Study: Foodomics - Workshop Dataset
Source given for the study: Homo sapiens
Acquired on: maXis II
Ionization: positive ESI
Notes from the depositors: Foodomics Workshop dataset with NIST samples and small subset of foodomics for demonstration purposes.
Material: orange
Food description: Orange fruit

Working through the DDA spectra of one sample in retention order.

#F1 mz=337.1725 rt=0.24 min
strong (>30%): 337.172 [precursor] 175.120 [C6H15N4O2+] 114.103 [C5H12N3+] 130.099 [C5H12N3O+] 242.104 [C11H16NO5+ (loss of CH9N3O2)] 198.113 [C10H16NO3+] 158.091
medium (5-30%): 154.088 260.112 [C9H16N4O5+•] 257.162 [C11H21N4O3+ (loss of CH4O4)]
Assignment: Ion C12H25N4O7+, likely [M+H]+ of C12H24N4O7; structure open. (p = 0.93).
Ranked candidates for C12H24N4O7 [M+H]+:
17% N2-Fructopyranosylarginine, N=C(N)NCCCC(NCC1(O)OCC(O)C(O)C1O)C(=O)O
8% NC(N)=NCCCC(NC(C=O)C(O)C(O)C(O)CO)C(=O)O (in silico)
7% NC(N)=NCCCC(NC1C(O)OC(CO)C(O)C1O)C(=O)O
6% NC(N)=NCCCC(NCC(=O)C(O)C(O)C(O)CO)C(=O)O
62% none of these

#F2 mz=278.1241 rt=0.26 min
strong (>30%): 242.103 [C11H16NO5+ (loss of 2 H2O)] 214.108 [C10H16NO4+ (loss of CH2O2 + H2O)] 260.113 [C11H18NO6+ (loss of H2O)] 128.071 [C6H10NO2+] 232.119 [C10H18NO5+ (loss of CH2O2)]
medium (5-30%): 216.124 [C10H18NO4+ (loss of CH2O3)] 100.077 [C5H10NO+] 196.098 [C10H14NO3+ (loss of CH6O4)] 112.077 [C6H10NO+] 154.087 [C8H12NO2+]
Assignment: Ion C11H20NO7+, likely [M+H]+ of C11H19NO7; structure open. (p = 0.98).
Ranked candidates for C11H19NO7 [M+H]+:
25% O=C(CN1CCCC1C(=O)O)C(O)C(O)C(O)CO
12% O=C(O)C1CCCN1CC1(O)OCC(O)C(O)C1O
7% N-(1-Deoxy-1-fructosyl)proline, O=C(O)C1CCCN1CC1(O)OC(CO)C(O)C1O
5% O=C(O)C1CCCN1C1C(O)OC(CO)C(O)C1O
51% none of these

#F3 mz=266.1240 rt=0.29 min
strong (>30%): 248.113 [C10H18NO6+ (loss of H2O)] 230.103 [C10H16NO5+ (loss of 2 H2O)] 98.061 [C5H8NO+]
medium (5-30%): 128.072 [C6H10NO2+] 182.082 [C9H12NO3+ (loss of CH8O4)] 194.082 [C10H12NO3+ (loss of H8O4)] 116.071 [C5H10NO2+] 97.029 [C5H5O2+] 87.045 [C4H7O2+] 212.093 [C10H14NO4+ (loss of 3 H2O)]
Assignment: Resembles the [M+H]+ spectrum of a known compound (O=CC(NCC(O)C(O)CO)C(O)C(O)C(O)CO, m/z 284.1340); the precursor differs by -H2O. Ion formula C10H20NO7+. The link is tentative.

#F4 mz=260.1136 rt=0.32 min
strong (>30%): 214.109 [C10H16NO4+ (loss of CH2O2)] 216.123 [C10H18NO4+ (loss of CO2)] 242.103 [C11H16NO5+ (loss of H2O)] 128.071 [C6H10NO2+]
medium (5-30%): 198.113 [C10H16NO3+ (loss of CH2O3)] 232.119 [C10H18NO5+ (loss of CO)] 100.077 97.030 [C5H5O2+] 260.115 [precursor] 244.120
Assignment: Ion formula C11H18NO6+; adduct and structure open. Likely class: Carboxylic acids and derivatives. (p = 0.99) Possibly an in-source product of F2.

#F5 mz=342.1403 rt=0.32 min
strong (>30%): 306.119 [C12H20NO8+ (loss of 2 H2O)] 288.108 174.076 [C7H12NO4+]
medium (5-30%): 85.030 [C4H5O2+] 145.051 [C6H9O4+] 127.040 [C6H7O3+] 162.077 [C6H12NO4+] 240.087 [C11H14NO5+] 324.131 [C12H22NO9+ (loss of H2O)] 307.122
Assignment: Ion C12H24NO10+, likely [M+H]+ of C12H23NO10; structure open. (p = 0.95)

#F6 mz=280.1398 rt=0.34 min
strong (>30%): 216.124 [C10H18NO4+ (loss of CH2O2 + H2O)] 198.114 [C10H16NO3+ (loss of CH6O4)] 244.118 [C11H18NO5+ (loss of 2 H2O)] 214.108 [C10H16NO4+ (loss of CH6O3)] 242.103
medium (5-30%): 128.071 [C6H10NO2+] 260.113 262.129 [C11H20NO6+ (loss of H2O)] 232.119 [C10H18NO5+ (loss of CH4O2)] 161.069
Assignment: Ion C11H22NO7+, likely [M+H]+ of C11H21NO7; structure open. Likely class: Carboxylic acids and derivatives. (p = 0.95).
Ranked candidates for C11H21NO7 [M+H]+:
22% CC(C)C(NCC(=O)C(O)C(O)C(O)CO)C(=O)O
20% N-(1-Deoxy-1-fructosyl)valine, CC(C)C(NCC1(O)OC(CO)C(O)C1O)C(=O)O
19% N-(1-deoxy-fructopyranos-1-yl)-valine betaine, CC(C)C(NCC1(O)OCC(O)C(O)C1O)C(=O)O
8% CC(C)C(NC(C=O)C(O)C(O)C(O)CO)C(=O)O
31% none of these

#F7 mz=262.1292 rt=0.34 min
strong (>30%): 216.124 [C10H18NO4+ (loss of CH2O2)] 214.108 [C10H16NO4+ (loss of CH4O2)] 198.112 128.072 [C6H10NO2+]
medium (5-30%): 242.104 244.119 [C11H18NO5+ (loss of H2O)] 97.029 [C5H5O2+] 161.070 112.042 154.087 [C8H12NO2+]
Assignment: Ion formula C11H20NO6+; adduct and structure open. Likely class: Carboxylic acids and derivatives. (p = 0.98) Co-elutes with F6, which gives this ion as a fragment: possibly formed in the source.

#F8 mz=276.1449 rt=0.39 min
strong (>30%): 230.139 [C11H20NO4+ (loss of CH2O2)] 212.128 [C11H18NO3+ (loss of CH2O2 + H2O)]
medium (5-30%): 161.069 258.135 [C12H20NO5+ (loss of H2O)] 128.108 [C7H14NO+] 112.040 [C5H6NO2+] 231.142 87.033 143.058 88.040 [C3H6NO2+]
Assignment: Ion formula C12H22NO6+; adduct and structure open. Likely class: Carboxylic acids and derivatives. (p = 1.00)

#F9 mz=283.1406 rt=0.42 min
strong (>30%): 134.097 [C9H12N+] 162.092 [C10H12NO+] 132.082 [C9H10N+] 178.088 [C10H12NO2+]
medium (5-30%): 206.081 [C9H10N4O2+•] 265.129 264.125 205.097 124.040 [C6H6NO2+] 112.088 [C5H10N3+]
Assignment: Ion C12H19N4O4+, likely [M+H]+ of C12H18N4O4; structure open. Likely class: Carboxylic acids and derivatives. (p = 0.92)

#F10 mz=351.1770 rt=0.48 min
strong (>30%): 230.139 [C11H20NO4+] 267.135 [C13H19N2O4+ (loss of CH8O4)] 164.108 [C10H14NO+] 212.129 [C11H18NO3+]
medium (5-30%): 315.156 [C14H23N2O6+ (loss of 2 H2O)] 234.114 [C13H16NO3+] 194.119 [C11H16NO2+] 297.143 200.044 268.137
Assignment: Ion C14H27N2O8+, likely [M+H]+ of C14H26N2O8; structure open. (p = 0.96).
Ranked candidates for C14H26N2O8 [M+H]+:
10% CC(C)CC(NCC(=O)C(O)C(O)C(O)CO)C(=O)NCC(=O)O (in silico)
4% CCC(C)C(NCC(=O)C(O)C(O)C(O)CO)C(=O)NCC(=O)O (in silico)
86% none of these

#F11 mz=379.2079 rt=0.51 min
strong (>30%): 216.123 [C10H18NO4+] 295.167 [C15H23N2O4+ (loss of CH8O4)] 200.046 150.092 [C9H12NO+] 198.113 [C10H16NO3+]
medium (5-30%): 343.188 [C16H27N2O6+ (loss of 2 H2O)] 203.053 [C3H11N2O8+] 191.039 182.120 [C10H16NO2+] 180.102
Assignment: Ion C16H31N2O8+, likely [M+H]+ of C16H30N2O8; structure open. Likely class: Carboxylic acids and derivatives. (p = 0.94).
Ranked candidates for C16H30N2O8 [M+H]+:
10% CC(C)C(NC(=O)C(NCC(=O)C(O)C(O)C(O)CO)C(C)C)C(=O)O (in silico)
4% CC(C)C(NC(=O)C(NCC1(O)OCC(O)C(O)C1O)C(C)C)C(=O)O (in silico)
86% none of these

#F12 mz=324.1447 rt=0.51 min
strong (>30%): 264.124 [C14H18NO4+ (loss of C2H4O2)] 132.081 [C9H10N+] 120.082 [C8H10N+] 292.119 [C15H18NO5+ (loss of CH4O)] 310.129 [C15H20NO6+ (loss of CH2)] 324.145 [precursor] 246.113 [C14H16NO3+ (loss of C2H6O3)]
medium (5-30%): 234.113 [C13H16NO3+ (loss of C3H6O3)] 162.093 [C10H12NO+] 161.068
Assignment: Ion formula C16H22NO6+; adduct and structure open. (p = 0.98)

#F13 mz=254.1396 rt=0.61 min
strong (>30%): 167.071 [C9H11O3+ (loss of C4H9NO)] 140.107 [C8H14NO+]
medium (5-30%): 109.030 [C6H5O2+] 126.092 [C7H12NO+] 136.113 [C9H14N+] 218.115 121.066 [C8H9O+] 127.038 168.076 254.139 [precursor]
Assignment: Ion C13H20NO4+, likely [M+H]+ of C13H19NO4; structure open. (p = 0.89)

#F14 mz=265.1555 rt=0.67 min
strong (>30%): 122.025 [C6H4NO2+] 178.087 [C10H12NO2+ (loss of C4H9NO)]
medium (5-30%): 247.144 133.065 [C9H9O+] 174.093 [C11H12NO+ (loss of C3H9NO2)] 140.106 176.095 [C10H12N2O+•] 179.070 [C10H11O3+ (loss of C4H10N2)] 161.061 [C10H9O2+] 177.104 [C10H13N2O+ (loss of C4H8O2)]
Assignment: Tentative composition C14H21N2O3+. (p = 0.86)

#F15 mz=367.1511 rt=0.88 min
strong (>30%): 188.071 [C11H10NO2+] 146.061 [C9H8NO+] 156.081 [C11H10N+] 144.082 [C10H10N+]
medium (5-30%): 229.098 [C13H13N2O2+] 332.115 [C17H18NO6+ (loss of H2O + NH3)] 130.066 [C9H8N+] 168.081 [C12H10N+] 132.081 [C9H10N+] 183.092
Assignment: C17H22N2O7, [M+H]+: 1-beta-D-Glucopyranosyl-L-tryptophan or an isomer (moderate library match). NC(Cc1cn(C2OC(CO)C(O)C(O)C2O)c2ccccc12)C(=O)O

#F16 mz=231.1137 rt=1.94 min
strong (>30%): 158.097 [C11H12N+ (loss of C2H3NO2)] 143.074 [C10H9N+•]
medium (5-30%): 168.082 [C12H10N+ (loss of CH5NO2)] 130.066 [C9H8N+ indolylmethyl (quinolinium)] 144.081 [C10H10N+ (loss of C3H5NO2)] 157.089 [C11H11N+•] 156.081 [C11H10N+ (loss of C2H5NO2)] 154.066 [C11H8N+ (loss of C2H7NO2)] 159.100 146.061 [C9H8NO+ (loss of C4H7NO)]
Assignment: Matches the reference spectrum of Tetrahydroharman-3-carboxylic acid. Formula C13H14N2O2, ion [M+H]+, structure CC1NC(C(=O)O)Cc2c1[nH]c1ccccc21.

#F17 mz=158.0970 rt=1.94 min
strong (>30%): 143.074 [C10H9N+•]
medium (5-30%): 158.098 [precursor] 144.076 115.056 117.058 118.064 130.068
weak (<5%): 142.061 116.059 156.080
Assignment: Ion formula C11H12N+; adduct and structure open. May be an in-source fragment. (p = 0.98)

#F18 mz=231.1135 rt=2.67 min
strong (>30%): 158.097 [C11H12N+ (loss of C2H3NO2)] 143.074 [C10H9N+•] 168.081 [C12H10N+ (loss of CH5NO2)]
medium (5-30%): 130.065 [C9H8N+ indolylmethyl (quinolinium)] 154.065 [C11H8N+ (loss of C2H7NO2)] 156.081 [C11H10N+ (loss of C2H5NO2)] 159.101 157.089 [C11H11N+•] 146.061 [C9H8NO+ (loss of C4H7NO)] 144.079
Assignment: Tetrahydroharman-3-carboxylic acid, C13H14N2O2, [M+H]+, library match (level 2). SMILES c12c([nH]c3ccccc13)C(C)NC(C(=O)O)C2

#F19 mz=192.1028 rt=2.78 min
strong (>30%): 192.103 [precursor] 150.092 [C9H12NO+ (loss of C2H2O)] 134.061 [C8H8NO+ (loss of C3H6O)]
medium (5-30%): 149.084 [C9H11NO+•] 108.081 [C7H10N+ (loss of C4H4O2)] 107.074 [C7H9N+•] 106.067 [C7H8N+ (loss of C4H6O2)] 181.075
weak (<5%): 151.095 135.064
Assignment: Ion formula C11H14NO2+; adduct and structure open. Likely class: Pyridines and derivatives. (p = 1.00)

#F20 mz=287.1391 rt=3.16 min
strong (>30%): 269.129 [C16H17N2O2+ (loss of H2O)] 209.108 [C14H13N2+ (loss of C2H6O3)] 208.099 251.118 [C16H15N2O+ (loss of 2 H2O)]
medium (5-30%): 182.084 [C12H10N2+•] 207.091 [C11H13NO3+•] 206.085 [C14H10N2+•] 270.130 233.107 [C13H15NO3+•] 195.091
Assignment: Ion C16H19N2O3+, likely [M+H]+ of C16H18N2O3; structure open. Likely class: Harmala alkaloids. (p = 1.00).
Ranked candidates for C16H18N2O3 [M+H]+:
7% 5-(9H-pyrido[3,4-b]indol-1-yl)pentane-1,2,5-triol, OCC(O)CCC(O)c1nccc2c1[nH]c1ccccc12 (in silico)
5% CC(C(O)CO)C(O)c1nccc2c1[nH]c1ccccc12 (in silico)
3% OCC(O)C(O)CCc1nccc2c1[nH]c1ccccc12 (in silico)
85% none of these

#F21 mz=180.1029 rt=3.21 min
strong (>30%): 162.092 [C10H12NO+ (loss of H2O)] 120.082 [C8H10N+ (loss of C2H4O2)] 138.092 [C8H12NO+ (loss of C2H2O)]
medium (5-30%): 134.098 [C9H12N+ (loss of CH2O2)] 163.094 112.077 [C6H10NO+ (loss of C4H4O)] 144.080 119.072 147.068 111.068
Assignment: Ion C10H14NO2+, likely [M+H]+ of C10H13NO2; structure open. (p = 0.96)

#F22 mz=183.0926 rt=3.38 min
strong (>30%): 183.093 [precursor]
medium (5-30%): 115.055 [C9H7+ (loss of C3H4N2)] 142.067 [C10H8N+ (loss of C2H3N)] 168.070 [C11H8N2+•]
weak (<5%): 116.057 129.073 156.081 [C11H10N+ (loss of HCN)] 167.063 155.071 154.066 [C11H8N+ (loss of CH3N)]
Assignment: Ion formula C12H11N2+; adduct and structure open. Likely class: Harmala alkaloids. (p = 1.00)

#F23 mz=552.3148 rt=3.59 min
strong (>30%): 156.078 [C6H10N3O2+] 552.314 [precursor] 269.161 284.161 256.167 [C12H22N3O3+]
medium (5-30%): 86.098 [C5H12N+] 110.072 [C5H8N3+] 143.118 [C7H15N2O+] 157.081 285.164
Assignment: Ion C25H42N7O7+, likely [M+H]+ of C25H41N7O7; structure open. (p = 0.98)

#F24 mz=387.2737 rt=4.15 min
strong (>30%): 205.132 [C10H18N2NaO+]
medium (5-30%): 178.121 [C9H17NNaO+] 206.135
Assignment: Ion formula C20H36N4NaO2+; adduct and structure open. (p = 0.98)

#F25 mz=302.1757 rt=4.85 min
strong (>30%): 216.104 [C13H14NO2+ (loss of C5H10O)] 270.150 [C17H20NO2+ (loss of CH4O)] 302.175 [precursor]
medium (5-30%): 217.105 173.060 [C11H9O2+] 271.155 119.087
weak (<5%): 153.020 117.071 [C9H9+] 242.153
Assignment: [M+H]+ of Spirotetramat BYI08330-enol (C18H23NO3); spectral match. COC1CCC2(CC1)NC(=O)C(c1cc(C)ccc1C)=C2O Stereochemistry is not determined.

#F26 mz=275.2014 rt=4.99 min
strong (>30%): 133.102 [C10H13+] 105.071 [C8H9+] 119.087 [C9H11+] 275.201 [precursor] 91.055 [C7H7+] 147.118 [C11H15+] 131.087 [C10H11+] 145.102 [C11H13+]
medium (5-30%): 117.070 [C9H9+] 93.071 [C7H9+]
Assignment: Ion formula C18H27O2+; adduct and structure open. (p = 1.00)

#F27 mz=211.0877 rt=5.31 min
strong (>30%): 169.077 [C11H9N2+ (loss of C2H2O)] 193.076 [C13H9N2+ (loss of H2O)] 211.087 [precursor]
medium (5-30%): 167.061 [C11H7N2+ (loss of C2H4O)] 185.073 170.080 194.082 115.055 142.069 166.064
Assignment: Level 2: 1-acetyl beta carboline | C13H10N2O | [M+H]+ | CC(=O)c1nccc2c1[nH]c1ccccc12. Class: Alkaloids and derivatives > Harmala alkaloids.

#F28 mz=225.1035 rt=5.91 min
strong (>30%): 206.085 [C14H10N2+•] 207.093 [C14H11N2+ (loss of H2O)] 225.104 [precursor] 169.077 [C11H9N2+ (loss of C3H4O)]
medium (5-30%): 205.079 208.098
weak (<5%): 170.082
Assignment: Ion formula C14H13N2O+; adduct and structure open. (p = 1.00)

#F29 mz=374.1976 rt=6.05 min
strong (>30%): 216.104 [C13H14NO2+] 270.150 [C17H20NO2+] 302.176 [C18H24NO3+ (piece *OC1=C(c2cc(C)ccc2C)C(=O)NC12CCC(OC)CC2)] 298.183 [C19H24NO2+ (loss of C2H4O3)] 244.133
medium (5-30%): 330.207 [C20H28NO3+ (loss of CO2)] 217.107 271.153 303.182 197.134 [C15H17+]
Assignment: [M+H]+, C21H27NO5, O(C)C1CCC2(CC1)NC(=O)C(c1cc(C)ccc1C)=C2OC(=O)OCC, Spirotetramat [level 2]. Belongs to Benzene and substituted derivatives.

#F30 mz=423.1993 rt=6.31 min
strong (>30%): 423.199 [precursor]
medium (5-30%): 223.095 [C10H16NaO4+] 369.151 277.143 [C14H22NaO4+]
Assignment: Ion formula C20H32NaO8+; adduct and structure open. (p = 0.97)
